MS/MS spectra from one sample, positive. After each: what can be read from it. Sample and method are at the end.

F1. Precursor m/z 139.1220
mz 69.0450 intens 42 [C3H5N2+ (loss of C5H10)], mz 81.0434 intens 289 [C4H5N2+ (loss of C4H10)], mz 81.0724 intens 50, mz 82.0522 intens 676, mz 95.0596 intens 234 [C5H7N2+ (loss of C3H8)],
mz 96.0666 intens 55, mz 105.0443 intens 64, mz 139.1222 intens 1000 [C8H15N2+ precursor]
-> Ion C8H15N2+, likely [M+H]+ of C8H14N2; structure open. Retention 161 s.

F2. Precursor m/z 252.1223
mz 91.0539 intens 160 [C7H7+ (loss of C6H11NO4)], mz 95.0849 intens 78, mz 119.0481 intens 140 [C8H7O+ (loss of C5H11NO3)], mz 123.0433 intens 190 [C7H7O2+ (loss of C6H11NO2)], mz 136.0751 intens 1000 [C8H10NO+ (loss of C5H8O3)],
mz 147.0432 intens 108 [C9H7O2+ (loss of C4H11NO2)], mz 165.0539 intens 203 [C9H9O3+ (loss of C4H9NO)], mz 205.0171 intens 80, mz 223.0275 intens 127, mz 241.0363 intens 126
-> Tentative: Tyr-C4:0 (C13H17NO4, [M+H]+), CCCC(=O)NC(Cc1ccc(O)cc1)C(=O)O, or a close isomer. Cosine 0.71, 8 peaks. Retention 173 s.

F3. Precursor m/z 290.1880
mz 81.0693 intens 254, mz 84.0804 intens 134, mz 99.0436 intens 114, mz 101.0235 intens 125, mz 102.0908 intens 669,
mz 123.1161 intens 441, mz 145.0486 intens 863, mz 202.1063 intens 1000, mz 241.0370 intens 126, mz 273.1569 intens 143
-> Unknown. Retention 174 s.

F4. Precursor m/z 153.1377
mz 83.0596 intens 49 [C4H7N2+ (loss of C5H10)], mz 95.0596 intens 296 [C5H7N2+ (loss of C4H10)], mz 96.0675 intens 882, mz 97.0723 intens 40, mz 109.0747 intens 289 [C6H9N2+ (loss of C3H8)],
mz 110.0820 intens 58, mz 153.1378 intens 1000 [C9H17N2+ precursor]
-> Composition C9H17N2+; not identified further. Likely class: Azoles. Retention 180 s.

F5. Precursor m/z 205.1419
mz 79.0542 intens 88 [C6H7+ (loss of C4H14O4)], mz 81.0697 intens 287 [C6H9+ (loss of C4H12O4)], mz 95.0854 intens 358 [C7H11+ (loss of C3H10O4)], mz 97.0639 intens 1000 [C6H9O+ (loss of C4H12O3)], mz 98.0688 intens 58,
mz 105.0689 intens 107 [C8H9+ (loss of C2H12O4)], mz 123.0791 intens 173 [C8H11O+ (loss of C2H10O3)], mz 134.0950 intens 67, mz 141.0899 intens 151 [C8H13O2+ (loss of C2H8O2)], mz 149.0960 intens 82
-> Ion C10H21O4+, likely [M+H]+ of C10H20O4; structure open. Retention 188 s.

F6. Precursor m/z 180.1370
mz 91.0534 intens 105 [C7H7+ (loss of C4H11NO)], mz 94.0652 intens 168 [C6H8N+ (loss of C5H10O)], mz 105.0696 intens 93 [C8H9+ (loss of C3H9NO)], mz 117.0563 intens 93, mz 122.0820 intens 440,
mz 123.0668 intens 1000, mz 124.0717 intens 122, mz 125.0465 intens 365, mz 136.0743 intens 368 [C8H10NO+ (loss of C3H8)], mz 180.1376 intens 760 [C11H18NO+ precursor]
-> Composition C11H18NO+; not identified further. Retention 189 s.

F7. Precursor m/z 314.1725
mz 105.0326 intens 56 [C7H5O+], mz 107.0481 intens 1000 [C7H7O+], mz 108.0511 intens 58, mz 120.0797 intens 172 [C8H10N+ (loss of C11H14O3)], mz 133.0638 intens 44 [C9H9O+ (loss of C10H15NO2)],
mz 149.0588 intens 234 [C9H9O2+ (loss of C10H15NO)], mz 150.0901 intens 132 [C9H12NO+ (loss of C10H12O2)]
-> Composition C19H24NO3+; not identified further. Retention 192 s.

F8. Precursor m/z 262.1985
mz 109.1001 intens 632 [C8H13+ (loss of C5H15NO4)], mz 123.0792 intens 743 [C8H11O+ (loss of C5H17NO3)], mz 127.1105 intens 186 [C8H15O+ (loss of C5H13NO3)], mz 133.1000 intens 320 [C10H13+ (loss of C3H15NO4)], mz 149.1309 intens 247 [C11H17+ (loss of C2H11NO4)],
mz 151.1104 intens 1000 [C10H15O+ (loss of C3H13NO3)], mz 169.1206 intens 163 [C10H17O2+ (loss of C3H11NO2)], mz 173.1311 intens 181 [C13H17+ (loss of H11NO4)], mz 191.1415 intens 260 [C13H19O+ (loss of H9NO3)], mz 209.1518 intens 615 [C13H21O2+ (loss of 2 H2O + NH3)]
-> Ion C13H28NO4+, likely [M+NH4]+ of C13H24O4; structure open. Retention 200 s.
Structure candidates for C13H24O4 [M+NH4]+, most likely first: CC(=O)CCC(O)C1(C)CCC(C(C)(C)O)O1: 11%; none of these: 89%

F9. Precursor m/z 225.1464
mz 93.0691 intens 323 [C7H9+ (loss of C6H12O3)], mz 95.0844 intens 330 [C7H11+ (loss of C6H10O3)], mz 97.0636 intens 288 [C6H9O+ (loss of C7H12O2)], mz 105.0686 intens 284 [C8H9+ (loss of C5H12O3)], mz 107.0842 intens 399 [C8H11+ (loss of C5H10O3)],
mz 109.0639 intens 260 [C7H9O+ (loss of C6H12O2)], mz 109.0999 intens 1000 [C8H13+ (loss of C5H8O3)], mz 123.0790 intens 593 [C8H11O+ (loss of C5H10O2)], mz 133.1007 intens 345 [C10H13+ (loss of C3H8O3)], mz 151.1106 intens 741 [C10H15O+ (loss of C3H6O2)]
-> Composition C13H21O3+; not identified further. Retention 201 s.

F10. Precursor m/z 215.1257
mz 79.0534 intens 102 [C6H7+ (loss of C5H12O4)], mz 81.0689 intens 188 [C6H9+ (loss of C5H10O4)], mz 91.0528 intens 120 [C7H7+ (loss of C4H12O4)], mz 95.0841 intens 414 [C7H11+ (loss of C4H8O4)], mz 97.0637 intens 103 [C6H9O+ (loss of C5H10O3)],
mz 105.0686 intens 324 [C8H9+ (loss of C3H10O4)], mz 107.0858 intens 106 [C8H11+ (loss of C3H8O4)], mz 123.0789 intens 1000 [C8H11O+ (loss of C3H8O3)], mz 133.0999 intens 147 [C10H13+ (loss of CH6O4)], mz 151.0723 intens 177
-> Ion C11H19O4+, likely [M+H]+ of C11H18O4; structure open. Retention 208 s.

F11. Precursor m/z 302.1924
mz 123.0786 intens 111 [C8H11O+ (loss of C7H17NO4)], mz 125.0589 intens 187 [C7H9O2+ (loss of C8H19NO3)], mz 149.0943 intens 190 [C10H13O+ (loss of C5H15NO4)], mz 163.1102 intens 153 [C11H15O+ (loss of C4H13NO4)], mz 167.1053 intens 136 [C10H15O2+ (loss of C5H13NO3)],
mz 191.1051 intens 216 [C12H15O2+ (loss of C3H13NO3)], mz 207.1366 intens 121 [C13H19O2+ (loss of C2H9NO3)], mz 209.1150 intens 1000 [C12H17O3+ (loss of C3H11NO2)], mz 249.1461 intens 271 [C15H21O3+ (loss of 2 H2O + NH3)], mz 267.1572 intens 198 [C15H23O4+ (loss of H2O + NH3)]
-> Ion C15H28NO5+, likely [M+NH4]+ of C15H24O5; structure open. Retention 210 s.

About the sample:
Species: Homo sapiens
Mass spectrometer: impact
Extract: methanol-water (1:1)
Method: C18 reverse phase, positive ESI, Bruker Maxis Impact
Material: feces
Clinical group: healthy
Data set: SEED Grants - - Fecal
Accession: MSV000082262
